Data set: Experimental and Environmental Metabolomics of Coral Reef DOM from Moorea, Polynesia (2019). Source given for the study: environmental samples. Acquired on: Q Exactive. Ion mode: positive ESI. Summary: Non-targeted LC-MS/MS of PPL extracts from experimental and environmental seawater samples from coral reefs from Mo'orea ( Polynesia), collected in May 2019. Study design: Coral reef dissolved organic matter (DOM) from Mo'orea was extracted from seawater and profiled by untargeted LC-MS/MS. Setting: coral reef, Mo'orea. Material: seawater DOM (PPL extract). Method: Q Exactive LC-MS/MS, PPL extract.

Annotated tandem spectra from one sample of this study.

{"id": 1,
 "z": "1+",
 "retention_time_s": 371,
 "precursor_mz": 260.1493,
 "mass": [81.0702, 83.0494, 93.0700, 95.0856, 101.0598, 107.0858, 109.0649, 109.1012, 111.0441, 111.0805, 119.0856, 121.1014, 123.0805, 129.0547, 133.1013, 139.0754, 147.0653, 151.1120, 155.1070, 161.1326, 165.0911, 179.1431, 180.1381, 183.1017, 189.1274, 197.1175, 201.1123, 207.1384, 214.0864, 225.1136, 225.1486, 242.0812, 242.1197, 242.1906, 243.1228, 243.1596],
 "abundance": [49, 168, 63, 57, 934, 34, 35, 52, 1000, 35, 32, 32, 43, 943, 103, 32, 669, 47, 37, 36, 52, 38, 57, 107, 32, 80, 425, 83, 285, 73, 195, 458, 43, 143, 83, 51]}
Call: Likely formula C12H18O5 ([M+NH4]+, ion C12H22NO5+).
Assigned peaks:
- 81.0702 C6H9+ loss of C6H13NO5
- 83.0494 C5H7O+ loss of C7H15NO4
- 93.0700 C7H9+ loss of C5H13NO5
- 95.0856 C7H11+ loss of C5H11NO5
- 101.0598 C5H9O2+ loss of C7H13NO3
- 109.1012 C8H13+ loss of C4H9NO5
- 111.0441 C6H7O2+ loss of C6H15NO3
- 123.0805 C8H11O+ loss of C4H11NO4
- 133.1013 C10H13+ loss of C2H9NO5
- 147.0653 C6H11O4+ loss of C6H11NO
- 151.1120 C10H15O+ loss of C2H7NO4
- 165.0911 C10H13O2+ loss of C2H9NO3
- 180.1381 C11H18NO+ loss of CH4O4
- 183.1017 C10H15O3+ loss of C2H7NO2
- 197.1175 C11H17O3+ loss of CH5NO2
- 201.1123 C10H17O4+ loss of C2H5NO
- 243.1228 C12H19O5+ loss of NH3

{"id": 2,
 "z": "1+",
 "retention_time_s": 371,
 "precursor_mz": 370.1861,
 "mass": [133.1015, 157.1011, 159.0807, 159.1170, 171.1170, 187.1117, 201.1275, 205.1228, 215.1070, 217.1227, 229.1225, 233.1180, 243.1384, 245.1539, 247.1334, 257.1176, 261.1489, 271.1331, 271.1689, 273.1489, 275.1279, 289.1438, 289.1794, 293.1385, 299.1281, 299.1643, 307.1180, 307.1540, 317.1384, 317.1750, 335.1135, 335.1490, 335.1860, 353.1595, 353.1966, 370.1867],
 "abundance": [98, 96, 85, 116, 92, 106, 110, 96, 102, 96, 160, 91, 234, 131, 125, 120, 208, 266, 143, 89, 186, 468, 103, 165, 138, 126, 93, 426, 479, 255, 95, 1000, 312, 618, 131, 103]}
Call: Likely formula C18H24O7 ([M+NH4]+, ion C18H28NO7+).
Assigned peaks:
- 133.1015 C10H13+
- 157.1011 C12H13+
- 159.0807 C11H11O+
- 159.1170 C12H15+
- 171.1170 C13H15+ loss of C5H13NO7
- 187.1117 C13H15O+ loss of C5H13NO6
- 201.1275 C14H17O+ loss of C4H11NO6
- 205.1228 C13H17O2+ loss of C5H11NO5
- 217.1227 C14H17O2+ loss of C4H11NO5
- 229.1225 C15H17O2+ loss of C3H11NO5
- 233.1180 C14H17O3+ loss of C4H11NO4
- 243.1384 C16H19O2+ loss of C2H9NO5
- 245.1539 C16H21O2+ loss of C2H7NO5
- 247.1334 C15H19O3+ loss of C3H9NO4
- 257.1176 C16H17O3+ loss of C2H11NO4
- 261.1489 C16H21O3+ loss of C2H7NO4
- 271.1331 C17H19O3+ loss of CH9NO4
- 273.1489 C17H21O3+ loss of CH7NO4
- 275.1279 C16H19O4+ loss of C2H9NO3
- 289.1438 C17H21O4+ loss of CH7NO3
- 293.1385 C16H21O5+ loss of C2H7NO2
- 299.1281 C18H19O4+ loss of H9NO3
- 307.1180 C16H19O6+ loss of C2H9NO
- 307.1540 C17H23O5+ loss of CH5NO2
- 317.1384 C18H21O5+ loss of 2 H2O + NH3
- 335.1490 C18H23O6+ loss of H2O + NH3
- 353.1595 C18H25O7+ loss of NH3
- 370.1867 C18H28NO7+ (precursor)

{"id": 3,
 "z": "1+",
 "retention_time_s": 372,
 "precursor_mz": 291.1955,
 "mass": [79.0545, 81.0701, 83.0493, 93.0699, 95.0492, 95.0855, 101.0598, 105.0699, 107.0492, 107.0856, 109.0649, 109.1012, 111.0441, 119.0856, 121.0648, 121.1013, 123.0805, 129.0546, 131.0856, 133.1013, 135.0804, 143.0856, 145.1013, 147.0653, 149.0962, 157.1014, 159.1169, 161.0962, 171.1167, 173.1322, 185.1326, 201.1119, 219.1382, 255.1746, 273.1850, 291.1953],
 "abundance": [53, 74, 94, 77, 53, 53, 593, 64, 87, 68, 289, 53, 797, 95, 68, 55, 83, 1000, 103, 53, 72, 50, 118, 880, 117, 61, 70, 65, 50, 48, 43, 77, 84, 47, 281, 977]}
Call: Ion formula C18H27O3+; adduct and structure open.
Assigned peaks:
- 79.0545 C6H7+
- 81.0701 C6H9+
- 83.0493 C5H7O+
- 93.0699 C7H9+ loss of C11H18O3
- 95.0492 C6H7O+ loss of C12H20O2
- 95.0855 C7H11+ loss of C11H16O3
- 101.0598 C5H9O2+ loss of C13H18O
- 105.0699 C8H9+ loss of C10H18O3
- 107.0492 C7H7O+ loss of C11H20O2
- 107.0856 C8H11+ loss of C10H16O3
- 109.0649 C7H9O+ loss of C11H18O2
- 109.1012 C8H13+ loss of C10H14O3
- 111.0441 C6H7O2+ loss of C12H20O
- 119.0856 C9H11+ loss of C9H16O3
- 121.0648 C8H9O+ loss of C10H18O2
- 121.1013 C9H13+ loss of C9H14O3
- 123.0805 C8H11O+ loss of C10H16O2
- 131.0856 C10H11+ loss of C8H16O3
- 133.1013 C10H13+ loss of C8H14O3
- 135.0804 C9H11O+ loss of C9H16O2
- 143.0856 C11H11+ loss of C7H16O3
- 145.1013 C11H13+ loss of C7H14O3
- 149.0962 C10H13O+ loss of C8H14O2
- 157.1014 C12H13+ loss of C6H14O3
- 159.1169 C12H15+ loss of C6H12O3
- 161.0962 C11H13O+ loss of C7H14O2
- 171.1167 C13H15+ loss of C5H12O3
- 173.1322 C13H17+ loss of C5H10O3
- 185.1326 C14H17+ loss of C4H10O3
- 219.1382 C14H19O2+ loss of C4H8O
- 255.1746 C18H23O+ loss of 2 H2O
- 273.1850 C18H25O2+ loss of H2O
- 291.1953 C18H27O3+ (precursor)

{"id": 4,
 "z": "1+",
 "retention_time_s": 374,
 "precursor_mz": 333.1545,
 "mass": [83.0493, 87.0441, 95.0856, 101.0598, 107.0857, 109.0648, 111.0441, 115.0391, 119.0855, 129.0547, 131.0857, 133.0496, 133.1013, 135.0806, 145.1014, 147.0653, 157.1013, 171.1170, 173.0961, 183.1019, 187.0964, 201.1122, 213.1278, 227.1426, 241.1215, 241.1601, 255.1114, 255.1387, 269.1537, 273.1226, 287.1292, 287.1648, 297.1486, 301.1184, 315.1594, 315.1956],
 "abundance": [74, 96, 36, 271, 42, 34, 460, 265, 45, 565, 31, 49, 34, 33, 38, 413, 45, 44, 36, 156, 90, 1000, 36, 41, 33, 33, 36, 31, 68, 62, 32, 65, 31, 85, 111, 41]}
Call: Likely formula C15H24O8 ([M+H]+, ion C15H25O8+).
Assigned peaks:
- 83.0493 C5H7O+
- 87.0441 C4H7O2+
- 101.0598 C5H9O2+
- 107.0857 C8H11+
- 111.0441 C6H7O2+
- 115.0391 C5H7O3+
- 119.0855 C9H11+
- 133.0496 C5H9O4+
- 147.0653 C6H11O4+ loss of C9H14O4
- 157.1013 C12H13+ loss of C3H12O8
- 171.1170 C13H15+ loss of C2H10O8
- 183.1019 C10H15O3+ loss of C5H10O5
- 187.0964 C9H15O4+ loss of C6H10O4
- 201.1122 C10H17O4+ loss of C5H8O4

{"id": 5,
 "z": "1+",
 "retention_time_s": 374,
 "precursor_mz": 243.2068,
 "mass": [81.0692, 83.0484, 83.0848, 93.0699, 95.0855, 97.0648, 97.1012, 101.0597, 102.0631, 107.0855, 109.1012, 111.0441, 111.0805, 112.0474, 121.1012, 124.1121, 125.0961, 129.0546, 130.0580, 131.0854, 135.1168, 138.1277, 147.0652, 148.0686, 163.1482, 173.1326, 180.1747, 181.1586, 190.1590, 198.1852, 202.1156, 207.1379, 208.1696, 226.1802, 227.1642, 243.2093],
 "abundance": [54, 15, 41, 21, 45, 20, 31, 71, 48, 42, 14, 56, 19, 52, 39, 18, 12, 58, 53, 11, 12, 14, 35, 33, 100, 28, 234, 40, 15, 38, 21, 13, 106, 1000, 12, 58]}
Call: Likely formula C13H26N2O2 ([M+H]+, ion C13H27N2O2+). Class: Fatty Acyls.
Possible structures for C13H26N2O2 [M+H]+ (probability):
- tridecanediamide, NC(=O)CCCCCCCCCCCC(N)=O: 0.39
- not listed: 0.61
Assigned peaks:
- 81.0692 C6H9+ loss of C7H18N2O2
- 83.0848 C6H11+ loss of C7H16N2O2
- 95.0855 C7H11+ loss of C6H16N2O2
- 101.0597 C5H9O2+ loss of C8H18N2
- 107.0855 C8H11+ loss of C5H16N2O2
- 111.0441 C6H7O2+ loss of C7H20N2
- 163.1482 C12H19+ loss of CH8N2O2
- 180.1747 C12H22N+ loss of CH5NO2
- 181.1586 C12H21O+ loss of CH6N2O
- 208.1696 C13H22NO+ loss of H2O + NH3
- 226.1802 C13H24NO2+ loss of NH3
- 243.2093 C13H27N2O2+ (precursor)

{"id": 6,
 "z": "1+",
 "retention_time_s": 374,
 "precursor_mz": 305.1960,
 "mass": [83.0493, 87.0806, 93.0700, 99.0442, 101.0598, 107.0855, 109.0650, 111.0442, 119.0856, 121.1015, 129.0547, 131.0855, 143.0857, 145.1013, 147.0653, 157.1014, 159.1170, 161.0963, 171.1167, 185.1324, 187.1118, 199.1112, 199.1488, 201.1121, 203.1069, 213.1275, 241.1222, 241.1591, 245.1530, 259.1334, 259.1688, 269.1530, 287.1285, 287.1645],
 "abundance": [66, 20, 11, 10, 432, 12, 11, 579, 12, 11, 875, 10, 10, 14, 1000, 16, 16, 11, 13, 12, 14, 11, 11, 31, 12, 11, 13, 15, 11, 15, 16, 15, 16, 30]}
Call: Likely formula C15H28O6 ([M+H]+, ion C15H29O6+). Class: Fatty Acyls.
Assigned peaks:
- 83.0493 C5H7O+
- 101.0598 C5H9O2+
- 111.0442 C6H7O2+ loss of C9H22O4
- 147.0653 C6H11O4+ loss of C9H18O2

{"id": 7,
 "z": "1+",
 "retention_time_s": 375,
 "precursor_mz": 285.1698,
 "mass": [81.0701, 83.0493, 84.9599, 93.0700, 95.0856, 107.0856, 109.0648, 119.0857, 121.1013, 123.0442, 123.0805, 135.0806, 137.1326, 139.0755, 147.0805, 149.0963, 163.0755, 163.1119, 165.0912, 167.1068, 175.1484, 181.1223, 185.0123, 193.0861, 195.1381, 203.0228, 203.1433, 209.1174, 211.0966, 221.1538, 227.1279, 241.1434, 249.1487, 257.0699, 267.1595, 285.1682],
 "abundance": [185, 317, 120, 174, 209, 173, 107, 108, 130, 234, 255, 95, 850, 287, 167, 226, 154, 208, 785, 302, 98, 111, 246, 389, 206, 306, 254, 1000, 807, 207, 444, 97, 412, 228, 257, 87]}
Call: Ion formula C15H25O5+; adduct and structure open.
Assigned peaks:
- 81.0701 C6H9+
- 83.0493 C5H7O+
- 93.0700 C7H9+ loss of C8H16O5
- 95.0856 C7H11+ loss of C8H14O5
- 107.0856 C8H11+ loss of C7H14O5
- 109.0648 C7H9O+ loss of C8H16O4
- 119.0857 C9H11+ loss of C6H14O5
- 121.1013 C9H13+ loss of C6H12O5
- 123.0442 C7H7O2+ loss of C8H18O3
- 123.0805 C8H11O+ loss of C7H14O4
- 135.0806 C9H11O+ loss of C6H14O4
- 137.1326 C10H17+ loss of C5H8O5
- 139.0755 C8H11O2+ loss of C7H14O3
- 147.0805 C10H11O+ loss of C5H14O4
- 149.0963 C10H13O+ loss of C5H12O4
- 163.1119 C11H15O+ loss of C4H10O4
- 165.0912 C10H13O2+ loss of C5H12O3
- 167.1068 C10H15O2+ loss of C5H10O3
- 175.1484 C13H19+ loss of C2H6O5
- 181.1223 C11H17O2+ loss of C4H8O3
- 195.1381 C12H19O2+ loss of C3H6O3
- 203.1433 C14H19O+ loss of CH6O4
- 209.1174 C12H17O3+ loss of C3H8O2
- 211.0966 C11H15O4+ loss of C4H10O
- 221.1538 C14H21O2+ loss of CH2O2 + H2O
- 227.1279 C12H19O4+ loss of C3H6O
- 241.1434 C13H21O4+ loss of C2H4O
- 249.1487 C15H21O3+ loss of 2 H2O
- 267.1595 C15H23O4+ loss of H2O
- 285.1682 C15H25O5+ (precursor)

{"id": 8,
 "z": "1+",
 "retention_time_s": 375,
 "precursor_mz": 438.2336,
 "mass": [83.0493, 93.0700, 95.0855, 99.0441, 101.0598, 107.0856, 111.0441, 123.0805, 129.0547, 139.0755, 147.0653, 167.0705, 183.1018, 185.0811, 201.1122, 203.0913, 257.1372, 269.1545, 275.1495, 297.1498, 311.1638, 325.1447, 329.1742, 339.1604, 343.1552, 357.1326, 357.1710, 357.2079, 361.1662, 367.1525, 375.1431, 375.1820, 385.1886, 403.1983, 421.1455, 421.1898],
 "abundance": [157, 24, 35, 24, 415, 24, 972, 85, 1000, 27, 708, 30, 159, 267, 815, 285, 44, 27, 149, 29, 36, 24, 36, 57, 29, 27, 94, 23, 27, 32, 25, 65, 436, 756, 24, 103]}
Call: Likely formula C19H32O10 ([M+NH4]+, ion C19H36NO10+).
Assigned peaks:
- 83.0493 C5H7O+
- 101.0598 C5H9O2+
- 111.0441 C6H7O2+
- 123.0805 C8H11O+
- 147.0653 C6H11O4+
- 183.1018 C10H15O3+
- 185.0811 C9H13O4+
- 201.1122 C10H17O4+
- 203.0913 C9H15O5+
- 275.1495 C13H23O6+ loss of C6H13NO4

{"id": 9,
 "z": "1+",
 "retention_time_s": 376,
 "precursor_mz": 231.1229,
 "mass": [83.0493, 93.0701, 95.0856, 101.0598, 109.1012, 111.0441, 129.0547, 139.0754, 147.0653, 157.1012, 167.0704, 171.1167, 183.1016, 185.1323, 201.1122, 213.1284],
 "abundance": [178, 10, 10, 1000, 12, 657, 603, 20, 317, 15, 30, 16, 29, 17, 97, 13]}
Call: Tentative composition C11H19O5+.
Assigned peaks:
- 83.0493 C5H7O+ loss of C6H12O4
- 101.0598 C5H9O2+ loss of C6H10O3
- 111.0441 C6H7O2+ loss of C5H12O3
- 147.0653 C6H11O4+ loss of C5H8O
- 201.1122 C10H17O4+ loss of CH2O

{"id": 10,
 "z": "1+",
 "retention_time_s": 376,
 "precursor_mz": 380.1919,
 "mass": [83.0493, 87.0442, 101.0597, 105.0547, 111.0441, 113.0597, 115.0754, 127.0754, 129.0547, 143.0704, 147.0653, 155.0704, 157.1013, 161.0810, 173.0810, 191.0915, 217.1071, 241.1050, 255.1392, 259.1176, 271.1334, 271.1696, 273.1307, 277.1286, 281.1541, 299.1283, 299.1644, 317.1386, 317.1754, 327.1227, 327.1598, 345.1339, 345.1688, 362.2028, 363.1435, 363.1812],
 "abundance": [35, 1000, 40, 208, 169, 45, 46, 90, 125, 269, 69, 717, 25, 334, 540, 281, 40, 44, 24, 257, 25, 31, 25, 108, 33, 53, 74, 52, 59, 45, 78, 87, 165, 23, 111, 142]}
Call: Likely formula C16H26O9 ([M+NH4]+, ion C16H30NO9+). Class: Carboxylic acids and derivatives.
Possible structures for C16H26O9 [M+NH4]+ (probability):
- CC(O)CC(=O)OC(C)CC(=O)OC(C)CC(=O)OC(C)CC(=O)O: 0.33
- not listed: 0.67
Assigned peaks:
- 87.0442 C4H7O2+
- 105.0547 C4H9O3+
- 111.0441 C6H7O2+
- 113.0597 C6H9O2+
- 115.0754 C6H11O2+
- 127.0754 C7H11O2+
- 143.0704 C7H11O3+
- 147.0653 C6H11O4+
- 155.0704 C8H11O3+
- 161.0810 C7H13O4+
- 173.0810 C8H13O4+
- 191.0915 C8H15O5+ loss of C8H15NO4
- 217.1071 C10H17O5+ loss of C6H13NO4
- 259.1176 C12H19O6+ loss of C4H11NO3
- 277.1286 C12H21O7+ loss of C4H9NO2

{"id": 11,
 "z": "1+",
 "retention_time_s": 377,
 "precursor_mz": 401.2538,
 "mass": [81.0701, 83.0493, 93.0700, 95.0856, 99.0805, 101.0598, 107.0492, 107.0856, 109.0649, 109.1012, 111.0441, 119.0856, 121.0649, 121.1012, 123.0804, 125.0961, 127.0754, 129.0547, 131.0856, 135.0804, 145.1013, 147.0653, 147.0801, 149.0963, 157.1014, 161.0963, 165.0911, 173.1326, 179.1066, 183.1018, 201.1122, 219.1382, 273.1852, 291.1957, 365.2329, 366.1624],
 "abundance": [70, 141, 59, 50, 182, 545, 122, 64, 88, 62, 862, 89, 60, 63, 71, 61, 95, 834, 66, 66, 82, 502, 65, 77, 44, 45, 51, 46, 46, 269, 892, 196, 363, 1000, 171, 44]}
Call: Ion formula C21H37O7+; adduct and structure open.
Assigned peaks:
- 81.0701 C6H9+
- 83.0493 C5H7O+
- 93.0700 C7H9+
- 95.0856 C7H11+
- 99.0805 C6H11O+
- 101.0598 C5H9O2+
- 107.0492 C7H7O+
- 107.0856 C8H11+
- 109.0649 C7H9O+
- 109.1012 C8H13+
- 111.0441 C6H7O2+
- 119.0856 C9H11+
- 121.0649 C8H9O+
- 121.1012 C9H13+
- 123.0804 C8H11O+
- 125.0961 C8H13O+
- 127.0754 C7H11O2+
- 131.0856 C10H11+
- 135.0804 C9H11O+
- 145.1013 C11H13+
- 147.0653 C6H11O4+
- 147.0801 C10H11O+
- 149.0963 C10H13O+
- 157.1014 C12H13+
- 161.0963 C11H13O+
- 165.0911 C10H13O2+
- 173.1326 C13H17+
- 179.1066 C11H15O2+
- 183.1018 C10H15O3+
- 201.1122 C10H17O4+
- 219.1382 C14H19O2+ loss of C7H18O5
- 273.1852 C18H25O2+ loss of C3H12O5
- 291.1957 C18H27O3+ loss of C3H10O4
- 365.2329 C21H33O5+ loss of 2 H2O

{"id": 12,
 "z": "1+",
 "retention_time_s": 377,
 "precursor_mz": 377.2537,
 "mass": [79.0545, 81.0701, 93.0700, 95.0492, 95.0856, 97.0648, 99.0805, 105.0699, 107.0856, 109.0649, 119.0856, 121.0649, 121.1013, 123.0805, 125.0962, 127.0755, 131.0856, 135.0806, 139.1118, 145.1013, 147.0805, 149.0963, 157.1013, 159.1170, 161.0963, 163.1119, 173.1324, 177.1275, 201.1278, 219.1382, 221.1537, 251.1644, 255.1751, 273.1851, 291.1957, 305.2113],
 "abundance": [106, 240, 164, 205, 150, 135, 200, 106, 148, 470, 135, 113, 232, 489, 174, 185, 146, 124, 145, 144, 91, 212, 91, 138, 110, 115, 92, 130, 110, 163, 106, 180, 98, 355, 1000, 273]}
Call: Likely formula C19H36O7 ([M+H]+, ion C19H37O7+). Class: Fatty Acyls.
Assigned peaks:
- 79.0545 C6H7+
- 81.0701 C6H9+
- 93.0700 C7H9+
- 95.0492 C6H7O+
- 95.0856 C7H11+
- 97.0648 C6H9O+
- 99.0805 C6H11O+
- 105.0699 C8H9+
- 107.0856 C8H11+
- 109.0649 C7H9O+
- 119.0856 C9H11+
- 121.0649 C8H9O+
- 121.1013 C9H13+
- 123.0805 C8H11O+
- 125.0962 C8H13O+
- 127.0755 C7H11O2+
- 131.0856 C10H11+
- 135.0806 C9H11O+
- 139.1118 C9H15O+
- 145.1013 C11H13+
- 147.0805 C10H11O+
- 149.0963 C10H13O+
- 157.1013 C12H13+
- 159.1170 C12H15+
- 161.0963 C11H13O+
- 163.1119 C11H15O+
- 173.1324 C13H17+
- 177.1275 C12H17O+
- 201.1278 C14H17O+ loss of C5H20O6
- 273.1851 C18H25O2+ loss of CH12O5
- 291.1957 C18H27O3+ loss of CH10O4
- 305.2113 C19H29O3+ loss of H8O4

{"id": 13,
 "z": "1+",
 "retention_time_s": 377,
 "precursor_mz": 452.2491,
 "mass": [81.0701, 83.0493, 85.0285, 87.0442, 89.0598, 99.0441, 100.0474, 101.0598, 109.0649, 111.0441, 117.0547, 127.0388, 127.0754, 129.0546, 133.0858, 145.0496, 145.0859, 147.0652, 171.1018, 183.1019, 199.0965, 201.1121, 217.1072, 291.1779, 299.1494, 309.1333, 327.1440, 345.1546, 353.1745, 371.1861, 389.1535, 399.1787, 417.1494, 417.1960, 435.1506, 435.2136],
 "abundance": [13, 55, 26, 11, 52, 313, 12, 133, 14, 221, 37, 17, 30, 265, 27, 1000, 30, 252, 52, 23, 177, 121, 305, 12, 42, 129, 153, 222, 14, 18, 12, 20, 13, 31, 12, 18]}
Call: Likely formula C20H34O10 ([M+NH4]+, ion C20H38NO10+).
Assigned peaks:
- 83.0493 C5H7O+
- 89.0598 C4H9O2+
- 99.0441 C5H7O2+
- 101.0598 C5H9O2+
- 111.0441 C6H7O2+
- 145.0496 C6H9O4+
- 147.0652 C6H11O4+
- 171.1018 C9H15O3+
- 199.0965 C10H15O4+
- 201.1121 C10H17O4+
- 217.1072 C10H17O5+

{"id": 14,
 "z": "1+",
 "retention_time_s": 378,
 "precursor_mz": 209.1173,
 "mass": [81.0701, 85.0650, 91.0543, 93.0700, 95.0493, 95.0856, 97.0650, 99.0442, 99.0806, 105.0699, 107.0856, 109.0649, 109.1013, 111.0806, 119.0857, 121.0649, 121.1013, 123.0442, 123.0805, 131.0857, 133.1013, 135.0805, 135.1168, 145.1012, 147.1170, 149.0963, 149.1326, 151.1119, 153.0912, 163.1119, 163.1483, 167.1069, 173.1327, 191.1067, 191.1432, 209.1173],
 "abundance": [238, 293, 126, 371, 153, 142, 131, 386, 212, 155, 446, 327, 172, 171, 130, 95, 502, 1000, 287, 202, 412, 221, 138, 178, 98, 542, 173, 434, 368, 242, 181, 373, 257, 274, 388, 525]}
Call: Ion formula C12H17O3+; adduct and structure open.
Assigned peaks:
- 81.0701 C6H9+ loss of C6H8O3
- 85.0650 C5H9O+ loss of C7H8O2
- 91.0543 C7H7+ loss of C5H10O3
- 93.0700 C7H9+ loss of C5H8O3
- 95.0493 C6H7O+ loss of C6H10O2
- 95.0856 C7H11+ loss of C5H6O3
- 97.0650 C6H9O+ loss of C6H8O2
- 99.0442 C5H7O2+ loss of C7H10O
- 99.0806 C6H11O+ loss of C6H6O2
- 105.0699 C8H9+ loss of C4H8O3
- 107.0856 C8H11+ loss of C4H6O3
- 109.0649 C7H9O+ loss of C5H8O2
- 109.1013 C8H13+ loss of C4H4O3
- 111.0806 C7H11O+ loss of C5H6O2
- 119.0857 C9H11+ loss of C3H6O3
- 121.0649 C8H9O+ loss of C4H8O2
- 121.1013 C9H13+ loss of C3H4O3
- 123.0442 C7H7O2+ loss of C5H10O
- 123.0805 C8H11O+ loss of C4H6O2
- 131.0857 C10H11+ loss of C2H6O3
- 133.1013 C10H13+ loss of C2H4O3
- 135.0805 C9H11O+ loss of C3H6O2
- 135.1168 C10H15+ loss of C2H2O3
- 145.1012 C11H13+ loss of CH2O2 + H2O
- 147.1170 C11H15+ loss of CH2O3
- 149.0963 C10H13O+ loss of C2H4O2
- 151.1119 C10H15O+ loss of C2H2O2
- 153.0912 C9H13O2+ loss of C3H4O
- 163.1119 C11H15O+ loss of CH2O2
- 167.1069 C10H15O2+ loss of C2H2O
- 191.1067 C12H15O2+ loss of H2O
- 209.1173 C12H17O3+ (precursor)

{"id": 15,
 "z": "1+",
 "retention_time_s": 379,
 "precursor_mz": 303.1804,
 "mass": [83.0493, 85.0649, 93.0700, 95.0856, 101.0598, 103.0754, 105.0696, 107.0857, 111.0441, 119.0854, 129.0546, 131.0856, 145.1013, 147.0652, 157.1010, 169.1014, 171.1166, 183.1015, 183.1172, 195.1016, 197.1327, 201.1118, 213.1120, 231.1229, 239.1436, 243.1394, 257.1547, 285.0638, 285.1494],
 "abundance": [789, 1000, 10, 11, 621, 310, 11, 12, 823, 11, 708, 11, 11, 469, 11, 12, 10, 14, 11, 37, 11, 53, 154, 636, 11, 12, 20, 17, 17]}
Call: Likely formula C15H26O6 ([M+H]+, ion C15H27O6+).
Assigned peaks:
- 83.0493 C5H7O+
- 85.0649 C5H9O+
- 101.0598 C5H9O2+
- 103.0754 C5H11O2+
- 111.0441 C6H7O2+ loss of C9H20O4
- 147.0652 C6H11O4+ loss of C9H16O2
- 201.1118 C10H17O4+ loss of C5H10O2
- 213.1120 C11H17O4+ loss of C4H10O2
- 231.1229 C11H19O5+ loss of C4H8O

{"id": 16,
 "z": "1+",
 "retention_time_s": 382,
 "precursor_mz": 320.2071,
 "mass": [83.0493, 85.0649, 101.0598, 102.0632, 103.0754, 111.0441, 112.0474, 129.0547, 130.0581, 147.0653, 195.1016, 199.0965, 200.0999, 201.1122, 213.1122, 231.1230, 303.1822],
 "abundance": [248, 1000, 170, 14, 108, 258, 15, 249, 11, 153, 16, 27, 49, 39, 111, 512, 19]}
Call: Ion formula C15H30NO6+; adduct and structure open. Class: Fatty Acyls.
Assigned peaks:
- 83.0493 C5H7O+
- 85.0649 C5H9O+
- 101.0598 C5H9O2+
- 103.0754 C5H11O2+
- 111.0441 C6H7O2+
- 147.0653 C6H11O4+ loss of C9H19NO2
- 231.1230 C11H19O5+ loss of C4H11NO

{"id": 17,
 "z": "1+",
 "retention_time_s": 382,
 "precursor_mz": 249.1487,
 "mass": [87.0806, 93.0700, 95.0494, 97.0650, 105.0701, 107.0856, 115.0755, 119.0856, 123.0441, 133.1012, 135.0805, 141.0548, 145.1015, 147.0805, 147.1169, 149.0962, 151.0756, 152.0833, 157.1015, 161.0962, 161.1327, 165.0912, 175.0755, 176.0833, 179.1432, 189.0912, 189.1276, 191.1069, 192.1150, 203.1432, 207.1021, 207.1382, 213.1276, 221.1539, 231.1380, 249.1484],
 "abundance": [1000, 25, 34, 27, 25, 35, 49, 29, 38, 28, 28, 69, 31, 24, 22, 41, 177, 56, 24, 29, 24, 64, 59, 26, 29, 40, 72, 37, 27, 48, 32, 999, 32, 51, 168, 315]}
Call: Ion formula C15H21O3+; adduct and structure open.
Assigned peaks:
- 87.0806 C5H11O+ loss of C10H10O2
- 115.0755 C6H11O2+ loss of C9H10O
- 141.0548 C7H9O3+ loss of C8H12
- 149.0962 C10H13O+ loss of C5H8O2
- 151.0756 C9H11O2+ loss of C6H10O
- 165.0912 C10H13O2+ loss of C5H8O
- 175.0755 C11H11O2+ loss of C4H10O
- 189.1276 C13H17O+ loss of C2H4O2
- 203.1432 C14H19O+ loss of CH2O2
- 207.1382 C13H19O2+ loss of C2H2O
- 221.1539 C14H21O2+ loss of CO
- 231.1380 C15H19O2+ loss of H2O
- 249.1484 C15H21O3+ (precursor)

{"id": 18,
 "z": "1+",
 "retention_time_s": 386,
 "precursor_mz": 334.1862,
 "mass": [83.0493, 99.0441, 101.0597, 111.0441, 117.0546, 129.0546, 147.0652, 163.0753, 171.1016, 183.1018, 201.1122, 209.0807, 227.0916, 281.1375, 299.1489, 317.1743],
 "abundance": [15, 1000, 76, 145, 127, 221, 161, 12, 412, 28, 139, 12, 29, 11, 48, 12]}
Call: Ion formula C15H28NO7+; adduct and structure open.
Assigned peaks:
- 99.0441 C5H7O2+
- 101.0597 C5H9O2+
- 111.0441 C6H7O2+
- 117.0546 C5H9O3+
- 147.0652 C6H11O4+ loss of C9H17NO3
- 171.1016 C9H15O3+ loss of C6H13NO4
- 201.1122 C10H17O4+ loss of C5H11NO3
- 299.1489 C15H23O6+ loss of H2O + NH3
